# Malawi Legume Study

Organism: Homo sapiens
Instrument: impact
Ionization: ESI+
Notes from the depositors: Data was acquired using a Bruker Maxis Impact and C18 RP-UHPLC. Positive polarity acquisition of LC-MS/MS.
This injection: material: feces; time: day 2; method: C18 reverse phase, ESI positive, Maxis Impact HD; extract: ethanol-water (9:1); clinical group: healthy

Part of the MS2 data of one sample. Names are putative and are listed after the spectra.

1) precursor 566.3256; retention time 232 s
566.3259=151 C29H48N3O6S+ precursor
564.3291=18
560.2271=16
488.3741=38
487.3735=330
486.3689=798 C29H48N3O3+
486.2885=42 C25H44NO6S+
486.1490=16
470.3634=70
469.3604=342
469.2739=16
468.3577=1000 C29H46N3O2+
468.2900=31
467.3586=25
451.3503=65
450.3484=160
445.3806=45
432.3459=19
399.1383=14
339.1318=14
180.1066=16
112.0846=18
2) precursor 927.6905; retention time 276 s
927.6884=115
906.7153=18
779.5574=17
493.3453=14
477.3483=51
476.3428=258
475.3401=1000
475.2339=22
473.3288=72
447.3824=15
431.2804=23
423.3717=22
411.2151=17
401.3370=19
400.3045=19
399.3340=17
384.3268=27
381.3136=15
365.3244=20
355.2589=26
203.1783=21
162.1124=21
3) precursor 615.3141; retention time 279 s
615.3150=1000 C33H44N4NaO6+ precursor
613.2992=137
511.2025=120
494.1976=37
493.1981=71
490.2316=89
413.2365=71 C17H34N4NaO6+
395.2263=64 C17H32N4NaO5+
365.1395=77 C22H21O5+
326.1580=73
325.1528=375 C17H22N2NaO3+
314.1535=198
313.1522=966 C16H22N2NaO3+
311.1390=90 C18H19N2O3+
303.1666=67
281.1626=61 C16H22N2NaO+
203.0832=52
202.0839=503 C10H13NNaO2+
190.0849=49
188.0703=84 C11H10NO2+
180.1012=139 C10H14NO2+
146.0568=61

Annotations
1 (566.3256): C29H48N3O6S+; most likely C29H47N3O6S as [M+H]+. No structure assigned. Class: Steroids and steroid derivatives.
Structure candidates for C29H47N3O6S [M+H]+, most likely first: CC(CCC(=O)NCCc1cnc[nH]1)C1CCC2C3C(O)CC4CC(OS(=O)(=O)O)CCC4(C)C3CCC12C (in silico), p=7%; CC(CCC(=O)NCCc1cnc[nH]1)C1CCC2C3CCC4CC(OS(=O)(=O)O)CCC4(C)C3CC(O)C12C (in silico), p=6%; CC(CCC(=O)NCCc1cnc[nH]1)C1CCC2C3C(OS(=O)(=O)O)CC4CC(O)CCC4(C)C3CCC12C (in silico), p=4%; not listed, p=83%
2 (927.6905): The ion is C54H96NaO10+.
3 (615.3141): C33H44N4NaO6+; most likely C33H44N4O6 as [M+Na]+. No structure assigned. Class: Tetrapyrroles and derivatives.
Structure candidates for C33H44N4O6 [M+Na]+, most likely first: CCC1=C(C)C(Cc2[nH]c(Cc3[nH]c(CC4NC(=O)C(CC)=C4C)c(C)c3CCC(=O)O)c(CCC(=O)O)c2C)NC1=O, p=27%; Urobilinogen, CCC1=C(C)C(Cc2[nH]c(Cc3[nH]c(CC4NC(=O)C(C)=C4CC)c(C)c3CCC(=O)O)c(CCC(=O)O)c2C)NC1=O, p=26%; not listed, p=47%
